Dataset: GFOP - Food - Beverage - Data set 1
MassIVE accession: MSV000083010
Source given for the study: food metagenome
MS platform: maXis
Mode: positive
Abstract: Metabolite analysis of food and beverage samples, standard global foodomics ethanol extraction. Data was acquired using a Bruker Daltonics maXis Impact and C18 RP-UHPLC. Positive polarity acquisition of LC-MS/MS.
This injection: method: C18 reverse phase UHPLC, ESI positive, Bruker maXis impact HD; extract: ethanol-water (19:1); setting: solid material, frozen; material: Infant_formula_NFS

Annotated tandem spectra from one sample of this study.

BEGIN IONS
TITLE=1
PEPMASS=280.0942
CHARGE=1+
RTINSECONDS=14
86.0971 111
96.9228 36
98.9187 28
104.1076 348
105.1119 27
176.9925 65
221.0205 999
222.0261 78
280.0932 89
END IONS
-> C8H20NO6P, seen as [M+Na]+; assigned to Glycero-3-phosphocholine, C[N+](C)(C)CCOP(=O)([O-])OCC(O)CO. Class: Glycerophospholipids. Estimated probability 0.97.
Peak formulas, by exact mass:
86.0971 C5H12N+ (loss of C3H8NaO6P)
104.1076 C5H14NO+ choline
176.9925 C3H7NaO5P+ (loss of C5H13NO)
221.0205 C5H11NaO6P+ (piece *CCOP(=O)([O-])OCC(O)CO)
280.0932 C8H20NNaO6P+ (precursor)
Candidates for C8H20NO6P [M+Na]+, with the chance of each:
Glycero-3-phosphocholine, C[N+](C)(C)CCOP(=O)([O-])OCC(O)CO 97%
other 3%

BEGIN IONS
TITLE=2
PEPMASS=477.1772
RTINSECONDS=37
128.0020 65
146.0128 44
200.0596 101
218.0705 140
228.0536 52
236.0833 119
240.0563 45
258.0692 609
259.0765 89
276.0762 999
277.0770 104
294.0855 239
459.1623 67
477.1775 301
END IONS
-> No confident match or formula.

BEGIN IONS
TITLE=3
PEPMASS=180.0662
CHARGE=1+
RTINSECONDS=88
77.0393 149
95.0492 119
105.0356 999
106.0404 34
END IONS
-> Ion formula C9H10NO3+; adduct and structure open. Class: Benzene and substituted derivatives. Estimated probability 1.00.
Peak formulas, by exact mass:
77.0393 C6H5+ (loss of C3H5NO3)
95.0492 C6H7O+ (loss of C3H3NO2)
105.0356 C7H5O+ (loss of C2H5NO2)

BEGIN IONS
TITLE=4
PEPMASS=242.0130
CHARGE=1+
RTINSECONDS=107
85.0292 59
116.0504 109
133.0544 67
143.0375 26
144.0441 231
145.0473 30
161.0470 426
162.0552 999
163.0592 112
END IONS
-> Ion C9H8NO5S+, likely [M+H]+ of C9H7NO5S; structure open. Estimated probability 0.98.
Peak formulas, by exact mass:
85.0292 C4H5O2+ (loss of C5H3NO3S)
116.0504 C8H6N+ (loss of CH2O5S)
144.0441 C9H6NO+ (loss of H2O4S)
162.0552 C9H8NO2+ (loss of SO3)
Candidates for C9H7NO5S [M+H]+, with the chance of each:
(2-oxo-1H-quinolin-8-yl) hydrogen sulfate, O=c1ccc2cccc(OS(=O)(=O)O)c2[nH]1 24%
(8-hydroxyquinolin-5-yl) hydrogen sulfate, O=S(=O)(O)Oc1ccc(O)c2ncccc12 10%
2,8-Quinolinediol 2-sulfate, O=S(=O)(O)Oc1ccc2cccc(O)c2n1 3%
other 63%

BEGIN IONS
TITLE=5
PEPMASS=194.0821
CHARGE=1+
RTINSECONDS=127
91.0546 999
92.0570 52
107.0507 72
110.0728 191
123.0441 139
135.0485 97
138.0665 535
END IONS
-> Ion formula C10H12NO3+; adduct and structure open. Estimated probability 0.99.
Peak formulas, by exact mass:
91.0546 C7H7+ (loss of C3H5NO3)
107.0507 C7H7O+ (loss of C3H5NO2)
123.0441 C7H7O2+ (loss of C3H5NO)

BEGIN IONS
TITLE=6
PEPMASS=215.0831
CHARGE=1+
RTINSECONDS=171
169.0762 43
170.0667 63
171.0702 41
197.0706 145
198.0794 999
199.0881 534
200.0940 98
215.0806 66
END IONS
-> Ion C12H11N2O2+, likely [M+H]+ of C12H10N2O2; structure open. Estimated probability 0.87.
Peak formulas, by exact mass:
169.0762 C11H9N2+ (loss of CH2O2)
197.0706 C12H9N2O+ (loss of H2O)
215.0806 C12H11N2O2+ (precursor)
Candidates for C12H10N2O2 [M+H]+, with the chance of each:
Cc1c2[nH]c3cc(O)ccc3c2cc[n+]1[O-] (in silico) 8%
10-oxido-10,10a-dihydro-5H-phenazin-10-ium-1-one, O=C1C=CC=C2Nc3ccccc3[NH+]([O-])C12 5%
5-hydroxy-10H-phenazin-1-ol, Oc1cccc2c1Nc1ccccc1N2O 4%
4-amino-9-hydroxycarbazol-1-ol, Nc1ccc(O)c2c1c1ccccc1n2O 4%
other 79%

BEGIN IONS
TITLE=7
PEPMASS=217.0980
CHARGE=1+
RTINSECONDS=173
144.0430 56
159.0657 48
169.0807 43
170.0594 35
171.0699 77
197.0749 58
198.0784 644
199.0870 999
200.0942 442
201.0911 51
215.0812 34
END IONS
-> Ion C12H13N2O2+, likely [M+H]+ of C12H12N2O2; structure open. Estimated probability 0.87.
Peak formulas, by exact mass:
199.0870 C12H11N2O+ (loss of H2O)
Candidates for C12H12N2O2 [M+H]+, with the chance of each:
2-[(E)-hydroxyiminomethyl]-5,7-dimethylquinolin-8-ol, Cc1cc(C)c2ccc(C=NO)nc2c1O 12%
ON=C1CCc2cc3c(cc21)C(=NO)CC3 5%
3-hydroxyimino-4-methyl-1,2-dihydrocyclopenta[b]indol-7-ol, Cn1c2c(c3cc(O)ccc31)CCC2=NO 3%
other 80%

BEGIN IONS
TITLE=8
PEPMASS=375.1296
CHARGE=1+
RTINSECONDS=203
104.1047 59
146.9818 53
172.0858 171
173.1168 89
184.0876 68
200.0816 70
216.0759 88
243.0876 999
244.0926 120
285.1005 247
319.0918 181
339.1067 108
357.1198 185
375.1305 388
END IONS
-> Ion C17H19N4O6+, likely [M+H]+ of C17H18N4O6; structure open. Class: Pteridines and derivatives. Estimated probability 0.95.
Peak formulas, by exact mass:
184.0876 C11H10N3+ (loss of C6H9NO6)
200.0816 C11H10N3O+ (loss of C6H9NO5)
285.1005 C14H13N4O3+ (loss of C3H6O3)
319.0918 C15H15N2O6+ (loss of C2H4N2)
339.1067 C17H15N4O4+ (loss of 2 H2O)
357.1198 C17H17N4O5+ (loss of H2O)
375.1305 C17H19N4O6+ (precursor)
Candidates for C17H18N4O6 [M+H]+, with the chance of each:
Cc1cc2nc3c(=O)[nH]c(=O)nc-3n(CC(O)C(O)C(=O)CO)c2cc1C 27%
Cc1cc2nc3c(=O)[nH]c(=O)nc-3n(CC3OC(O)C(O)C3O)c2cc1C 6%
other 67%

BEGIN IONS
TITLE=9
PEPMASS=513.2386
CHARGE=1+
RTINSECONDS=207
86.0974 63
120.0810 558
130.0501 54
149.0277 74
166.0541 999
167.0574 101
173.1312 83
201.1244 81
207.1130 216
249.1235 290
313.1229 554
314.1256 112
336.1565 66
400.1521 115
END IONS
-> Ion C23H37N4O7S+, likely [M+H]+ of C23H36N4O7S; structure open. Class: Polypeptides. Estimated probability 0.97.
Peak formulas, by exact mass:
86.0974 C5H12N+
120.0810 C8H10N+
130.0501 C5H8NO3+
149.0277 C5H9O3S+
166.0541 C5H12NO3S+
173.1312 C8H17N2O2+
201.1244 C9H17N2O3+
207.1130 C11H15N2O2+
400.1521 C17H26N3O6S+ (loss of C6H11NO)
Candidates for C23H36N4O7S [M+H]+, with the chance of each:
CC(C)CC(N)C(=O)NC(CO)C(=O)NC(Cc1ccccc1)C(=O)NC(CCS(C)=O)C(=O)O (in silico) 8%
CCC(C)C(N)C(=O)NC(CO)C(=O)NC(Cc1ccccc1)C(=O)NC(CCS(C)=O)C(=O)O (in silico) 7%
other 85%

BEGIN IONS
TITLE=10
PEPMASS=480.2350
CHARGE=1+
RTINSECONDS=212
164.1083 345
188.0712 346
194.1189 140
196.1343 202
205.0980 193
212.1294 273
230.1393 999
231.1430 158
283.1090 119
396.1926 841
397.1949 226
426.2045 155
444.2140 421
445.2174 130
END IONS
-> Ion C23H34N3O8+, likely [M+H]+ of C23H33N3O8; structure open. Class: Carboxylic acids and derivatives. Estimated probability 0.94.
Peak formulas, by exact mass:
164.1083 C10H14NO+
188.0712 C11H10NO2+
194.1189 C11H16NO2+
196.1343 C11H18NO2+
205.0980 C11H13N2O2+
212.1294 C11H18NO3+
230.1393 C11H20NO4+
396.1926 C22H26N3O4+ (loss of CH8O4)
426.2045 C23H28N3O5+ (loss of 3 H2O)
444.2140 C23H30N3O6+ (loss of 2 H2O)
Candidates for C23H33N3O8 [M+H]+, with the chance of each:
CC(C)CC(NCC(=O)C(O)C(O)C(O)CO)C(=O)NC(Cc1c[nH]c2ccccc12)C(=O)O (in silico) 15%
CCC(C)C(NCC(=O)C(O)C(O)C(O)CO)C(=O)NC(Cc1c[nH]c2ccccc12)C(=O)O (in silico) 4%
other 81%

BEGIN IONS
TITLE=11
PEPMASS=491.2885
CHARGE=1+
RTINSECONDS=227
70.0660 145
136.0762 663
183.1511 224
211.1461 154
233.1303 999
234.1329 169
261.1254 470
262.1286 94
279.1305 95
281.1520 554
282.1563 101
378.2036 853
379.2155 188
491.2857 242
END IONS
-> Ion C25H39N4O6+, likely [M+H]+ of C25H38N4O6; structure open. Class: Polypeptides. Estimated probability 0.99.
Peak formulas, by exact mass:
70.0660 C4H8N+
136.0762 C8H10NO+
183.1511 C10H19N2O+
211.1461 C11H19N2O2+
233.1303 C13H17N2O2+
261.1254 C14H17N2O3+
279.1305 C9H19N4O6+
378.2036 C19H28N3O5+ (loss of C6H11NO)
491.2857 C25H39N4O6+ (precursor)
Candidates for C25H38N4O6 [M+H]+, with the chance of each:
CCC(C)C(N)C(=O)N1CCCC1C(=O)NC(Cc1ccc(O)cc1)C(=O)NC(C(=O)O)C(C)C (in silico) 11%
CC(C)CC(N)C(=O)N1CCCC1C(=O)NC(Cc1ccc(O)cc1)C(=O)NC(C(=O)O)C(C)C (in silico) 8%
other 81%

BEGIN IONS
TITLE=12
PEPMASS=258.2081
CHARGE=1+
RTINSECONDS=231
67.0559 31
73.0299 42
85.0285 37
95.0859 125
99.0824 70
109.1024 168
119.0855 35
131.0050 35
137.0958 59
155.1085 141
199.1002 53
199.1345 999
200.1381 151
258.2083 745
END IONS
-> Ion formula C14H28NO3+; adduct and structure open. Estimated probability 0.95.
Peak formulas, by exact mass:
73.0299 C3H5O2+ (loss of C11H23NO)
95.0859 C7H11+ (loss of C7H17NO3)
99.0824 C6H11O+ (loss of C8H17NO2)
109.1024 C8H13+ (loss of C6H15NO3)
137.0958 C9H13O+ (loss of C5H15NO2)
155.1085 C9H15O2+ (loss of C5H13NO)
199.1345 C11H19O3+ (loss of C3H9N)
258.2083 C14H28NO3+ (precursor)
Candidates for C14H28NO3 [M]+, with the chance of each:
CC(=O)CCCCCCC(=O)OCC[N+](C)(C)C (in silico) 12%
C[N+](C)(C)CCOC(=O)CCCCCCCC=O (in silico) 5%
other 83%

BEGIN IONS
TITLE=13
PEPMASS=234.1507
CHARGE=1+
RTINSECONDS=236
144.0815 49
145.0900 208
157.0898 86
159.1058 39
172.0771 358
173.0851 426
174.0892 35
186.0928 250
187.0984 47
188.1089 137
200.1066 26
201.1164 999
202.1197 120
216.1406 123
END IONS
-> Ion formula C14H20NO2+; adduct and structure open. Class: Indoles and derivatives. Estimated probability 1.00.
Peak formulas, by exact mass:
144.0815 C10H10N+ (loss of C4H10O2)
172.0771 C11H10NO+ (loss of C3H10O)
186.0928 C12H12NO+ (loss of C2H8O)
188.1089 C12H14NO+ (loss of C2H6O)
216.1406 C14H18NO+ (loss of H2O)

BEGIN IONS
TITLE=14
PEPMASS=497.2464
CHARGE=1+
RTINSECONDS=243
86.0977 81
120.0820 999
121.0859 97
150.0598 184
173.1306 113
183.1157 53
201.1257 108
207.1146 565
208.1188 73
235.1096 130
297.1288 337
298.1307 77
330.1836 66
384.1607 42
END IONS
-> Ion C23H37N4O6S+, likely [M+H]+ of C23H36N4O6S; structure open. Class: Polypeptides. Estimated probability 0.99.
Peak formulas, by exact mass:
86.0977 C5H12N+
120.0820 C8H10N+
150.0598 C5H12NO2S+
173.1306 C8H17N2O2+
201.1257 C9H17N2O3+
207.1146 C11H15N2O2+
235.1096 C12H15N2O3+
297.1288 C14H21N2O3S+
Candidates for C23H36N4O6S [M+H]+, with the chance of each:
CSCCC(NC(=O)C(Cc1ccccc1)NC(=O)C(CO)NC(=O)C(N)CC(C)C)C(=O)O (in silico) 17%
CCC(C)C(N)C(=O)NC(CO)C(=O)NC(Cc1ccccc1)C(=O)NC(CCSC)C(=O)O (in silico) 6%
other 77%

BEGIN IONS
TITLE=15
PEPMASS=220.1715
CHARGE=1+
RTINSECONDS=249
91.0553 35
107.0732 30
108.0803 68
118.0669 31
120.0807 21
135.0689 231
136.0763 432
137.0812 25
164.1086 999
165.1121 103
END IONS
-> [M+H]+ of 6-Ethoxy-2,3,4-trimethyl-1,2,3,4-tetrahydroquinoline (C14H21NO); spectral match. c1c(OCC)ccc2c1C(C)CC(C)(C)N2.
Peak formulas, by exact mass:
91.0553 C7H7+ benzyl/tropylium
108.0803 C7H10N+ (loss of C7H12O)
118.0669 C8H8N+ (loss of C6H14O)
120.0807 C8H10N+ (loss of C6H12O)
136.0763 C8H10NO+ (loss of C6H12)
164.1086 C10H14NO+ (loss of C4H8)

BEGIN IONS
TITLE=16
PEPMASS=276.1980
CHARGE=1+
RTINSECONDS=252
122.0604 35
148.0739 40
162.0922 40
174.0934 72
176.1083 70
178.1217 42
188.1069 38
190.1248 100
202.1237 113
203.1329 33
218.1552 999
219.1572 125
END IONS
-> Ion C17H26NO2+, likely [M+H]+ of C17H25NO2; structure open. Estimated probability 0.93.
Peak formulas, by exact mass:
162.0922 C10H12NO+ (loss of C7H14O)
174.0934 C11H12NO+ (loss of C6H14O)
176.1083 C11H14NO+ (loss of C6H12O)
178.1217 C11H16NO+ (loss of C6H10O)
190.1248 C12H16NO+ (loss of C5H10O)
202.1237 C13H16NO+ (loss of C4H10O)
218.1552 C14H20NO+ (loss of C3H6O)

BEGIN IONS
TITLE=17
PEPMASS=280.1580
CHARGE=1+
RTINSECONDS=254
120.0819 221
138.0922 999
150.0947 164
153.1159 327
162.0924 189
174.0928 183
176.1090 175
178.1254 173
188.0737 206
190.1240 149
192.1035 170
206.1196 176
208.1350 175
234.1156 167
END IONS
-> Ion formula C15H22NO4+; adduct and structure open. Estimated probability 0.99.
Peak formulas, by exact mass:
120.0819 C8H10N+ (loss of C7H12O4)
138.0922 C8H12NO+ (loss of C7H10O3)
162.0924 C10H12NO+ (loss of C5H10O3)
174.0928 C11H12NO+ (loss of C4H10O3)
176.1090 C11H14NO+ (loss of C4H8O3)
178.1254 C11H16NO+ (loss of C4H6O3)
190.1240 C12H16NO+ (loss of C3H6O3)
192.1035 C11H14NO2+ (loss of C4H8O2)
206.1196 C12H16NO2+ (loss of C3H6O2)
208.1350 C12H18NO2+ (loss of C3H4O2)
234.1156 C13H16NO3+ (loss of C2H6O)

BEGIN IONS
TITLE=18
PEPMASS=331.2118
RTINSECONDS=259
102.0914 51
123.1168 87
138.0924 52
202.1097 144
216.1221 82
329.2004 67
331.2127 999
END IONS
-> No annotation.

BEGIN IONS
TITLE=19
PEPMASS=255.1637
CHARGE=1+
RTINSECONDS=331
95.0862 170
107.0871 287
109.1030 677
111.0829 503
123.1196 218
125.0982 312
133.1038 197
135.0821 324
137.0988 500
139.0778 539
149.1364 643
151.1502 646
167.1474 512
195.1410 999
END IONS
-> Ion formula C14H23O4+; adduct and structure open. Estimated probability 1.00.
Peak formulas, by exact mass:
95.0862 C7H11+ (loss of C7H12O4)
107.0871 C8H11+ (loss of C6H12O4)
109.1030 C8H13+ (loss of C6H10O4)
111.0829 C7H11O+ (loss of C7H12O3)
125.0982 C8H13O+ (loss of C6H10O3)
133.1038 C10H13+ (loss of C4H10O4)
135.0821 C9H11O+ (loss of C5H12O3)
137.0988 C9H13O+ (loss of C5H10O3)
139.0778 C8H11O2+ (loss of C6H12O2)
151.1502 C11H19+ (loss of C3H4O4)
195.1410 C12H19O2+ (loss of C2H4O2)

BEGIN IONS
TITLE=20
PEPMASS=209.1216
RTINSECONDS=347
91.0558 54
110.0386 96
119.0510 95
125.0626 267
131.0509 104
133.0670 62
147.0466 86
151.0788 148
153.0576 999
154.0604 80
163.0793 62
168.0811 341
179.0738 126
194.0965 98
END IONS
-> Unknown.

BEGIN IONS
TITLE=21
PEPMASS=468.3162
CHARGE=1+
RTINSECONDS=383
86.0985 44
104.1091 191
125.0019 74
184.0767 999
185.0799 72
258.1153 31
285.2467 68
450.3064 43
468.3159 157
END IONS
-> Ion formula C22H47NO7P+; adduct and structure open. Class: Glycerophospholipids. Estimated probability 0.91.
Peak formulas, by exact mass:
86.0985 C5H12N+
104.1091 C5H14NO+
125.0019 C2H6O4P+
184.0767 C12H10NO+
468.3159 C22H47NO7P+ (precursor)

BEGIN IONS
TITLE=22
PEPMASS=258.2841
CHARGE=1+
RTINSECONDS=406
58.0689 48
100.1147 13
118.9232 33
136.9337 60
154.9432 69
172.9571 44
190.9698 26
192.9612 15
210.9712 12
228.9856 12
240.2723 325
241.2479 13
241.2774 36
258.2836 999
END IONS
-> Ion C16H36NO+, likely [M+H]+ of C16H35NO; structure open. Estimated probability 0.93.
Peak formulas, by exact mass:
240.2723 C16H34N+ (loss of H2O)
258.2836 C16H36NO+ (precursor)

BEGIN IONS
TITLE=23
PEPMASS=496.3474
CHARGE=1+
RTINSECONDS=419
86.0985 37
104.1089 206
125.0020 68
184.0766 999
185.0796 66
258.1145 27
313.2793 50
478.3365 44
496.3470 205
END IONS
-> Ion formula C24H51NO7P+; adduct and structure open. Class: Glycerophospholipids. Estimated probability 0.99.
Peak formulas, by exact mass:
104.1089 C5H14NO+
125.0020 C2H6O4P+
478.3365 C24H49NO6P+ (loss of H2O)
496.3470 C24H51NO7P+ (precursor)

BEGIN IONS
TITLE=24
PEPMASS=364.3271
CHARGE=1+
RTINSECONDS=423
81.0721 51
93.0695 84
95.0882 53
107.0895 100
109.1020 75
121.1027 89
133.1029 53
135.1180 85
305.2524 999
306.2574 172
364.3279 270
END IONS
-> Ion C23H42NO2+, likely [M]+ of C23H42NO2; structure open. Class: Organonitrogen compounds. Estimated probability 0.97.
Peak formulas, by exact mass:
81.0721 C6H9+
93.0695 C7H9+
109.1020 C8H13+
121.1027 C9H13+
133.1029 C10H13+
135.1180 C10H15+
305.2524 C20H33O2+ (loss of C3H9N)

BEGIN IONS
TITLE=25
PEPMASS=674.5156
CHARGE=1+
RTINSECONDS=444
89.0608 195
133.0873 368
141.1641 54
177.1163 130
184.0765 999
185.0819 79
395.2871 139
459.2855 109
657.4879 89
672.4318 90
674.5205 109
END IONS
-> Formula only (level 4): ion C37H73NO7P+; adduct uncertain.
Peak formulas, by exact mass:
141.1641 C10H21+
459.2855 C24H44O6P+
657.4879 C37H70O7P+ (loss of NH3)
674.5205 C37H73NO7P+ (precursor)

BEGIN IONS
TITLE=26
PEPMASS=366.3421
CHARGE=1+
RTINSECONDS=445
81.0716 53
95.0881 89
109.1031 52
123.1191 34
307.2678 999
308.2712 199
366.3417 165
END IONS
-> Ion C23H44NO2+, likely [M]+ of C23H44NO2; structure open. Estimated probability 0.91.
Peak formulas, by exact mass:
81.0716 C6H9+
109.1031 C8H13+
307.2678 C20H35O2+ (loss of C3H9N)
366.3417 C23H44NO2+ (precursor)

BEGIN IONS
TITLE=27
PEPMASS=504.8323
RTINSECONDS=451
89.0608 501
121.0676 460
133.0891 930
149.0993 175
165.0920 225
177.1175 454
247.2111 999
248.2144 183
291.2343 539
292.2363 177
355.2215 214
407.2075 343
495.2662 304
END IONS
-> Not annotated.

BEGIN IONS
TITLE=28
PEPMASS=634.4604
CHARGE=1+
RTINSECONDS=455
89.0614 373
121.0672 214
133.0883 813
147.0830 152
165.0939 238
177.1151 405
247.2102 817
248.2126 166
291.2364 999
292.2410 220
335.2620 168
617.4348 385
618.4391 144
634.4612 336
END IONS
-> Ion formula C33H64NO10+; adduct and structure open. Class: Phenol ethers. Estimated probability 1.00.
Peak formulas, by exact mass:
89.0614 C4H9O2+
121.0672 C8H9O+
133.0883 C6H13O3+
147.0830 C10H11O+
165.0939 C10H13O2+
291.2364 C19H31O2+
335.2620 C21H35O3+
617.4348 C33H61O10+ (loss of NH3)
634.4612 C33H64NO10+ (precursor)

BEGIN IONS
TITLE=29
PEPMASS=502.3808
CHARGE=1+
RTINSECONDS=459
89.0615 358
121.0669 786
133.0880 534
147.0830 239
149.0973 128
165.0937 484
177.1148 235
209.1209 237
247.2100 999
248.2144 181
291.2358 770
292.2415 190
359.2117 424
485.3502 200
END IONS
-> Ion formula C27H52NO7+; adduct and structure open. Class: Benzene and substituted derivatives. Estimated probability 1.00.
Peak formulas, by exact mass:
121.0669 C8H9O+
147.0830 C10H11O+
149.0973 C10H13O+
165.0937 C10H13O2+
247.2100 C17H27O+
359.2117 C18H31O7+ (loss of C9H21N)
485.3502 C27H49O7+ (loss of NH3)

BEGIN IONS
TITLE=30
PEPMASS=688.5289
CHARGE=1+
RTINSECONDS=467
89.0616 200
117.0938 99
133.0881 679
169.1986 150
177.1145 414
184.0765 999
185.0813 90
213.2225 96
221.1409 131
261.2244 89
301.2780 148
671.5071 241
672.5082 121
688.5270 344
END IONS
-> [M+H]+ of PC O-30:2, C38H74NO7P (rule-based lipid annotation). Only the total of carbons and double bonds is known.
Peak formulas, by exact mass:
213.2225 C14H29O+
261.2244 C18H29O+
671.5071 C38H72O7P+ (loss of NH3)
688.5270 C38H75NO7P+ (precursor)

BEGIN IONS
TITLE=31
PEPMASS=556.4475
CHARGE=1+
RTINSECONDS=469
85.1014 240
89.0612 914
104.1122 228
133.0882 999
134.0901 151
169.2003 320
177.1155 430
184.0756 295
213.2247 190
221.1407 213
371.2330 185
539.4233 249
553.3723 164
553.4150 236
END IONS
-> Ion formula C28H62NO9+; adduct and structure open. Class: Organooxygen compounds. Estimated probability 0.98.
Peak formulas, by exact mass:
85.1014 C6H13+
89.0612 C4H9O2+
133.0882 C6H13O3+
213.2247 C14H29O+
221.1407 C10H21O5+
371.2330 C16H35O9+ (loss of C12H27N)
539.4233 C28H59O9+ (loss of NH3)

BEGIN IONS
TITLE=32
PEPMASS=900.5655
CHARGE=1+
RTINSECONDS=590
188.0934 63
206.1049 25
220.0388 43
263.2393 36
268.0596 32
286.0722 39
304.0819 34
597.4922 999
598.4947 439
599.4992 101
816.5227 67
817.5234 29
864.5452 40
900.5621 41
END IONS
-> Ion C47H83NO13P+, likely [M+H]+ of C47H82NO13P; structure open. Class: Glycerophospholipids. Estimated probability 0.98.
Peak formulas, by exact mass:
188.0934 C8H14NO4+
864.5452 C47H79NO11P+ (loss of 2 H2O)
900.5621 C47H83NO13P+ (precursor)

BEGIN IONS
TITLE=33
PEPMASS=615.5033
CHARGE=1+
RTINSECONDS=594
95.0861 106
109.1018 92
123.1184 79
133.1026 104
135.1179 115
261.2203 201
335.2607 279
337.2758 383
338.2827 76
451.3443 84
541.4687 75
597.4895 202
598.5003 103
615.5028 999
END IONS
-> Ion C39H67O5+, likely [M+H]+ of C39H66O5; structure open. Class: Glycerolipids. Estimated probability 0.96.
Peak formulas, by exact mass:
95.0861 C7H11+
109.1018 C8H13+
123.1184 C9H15+
133.1026 C10H13+
135.1179 C10H15+
261.2203 C18H29O+
335.2607 C21H35O3+
337.2758 C21H37O3+
451.3443 C27H47O5+ (loss of C12H20)
541.4687 C36H61O3+ (loss of C3H6O2)
597.4895 C39H65O4+ (loss of H2O)
615.5028 C39H67O5+ (precursor)
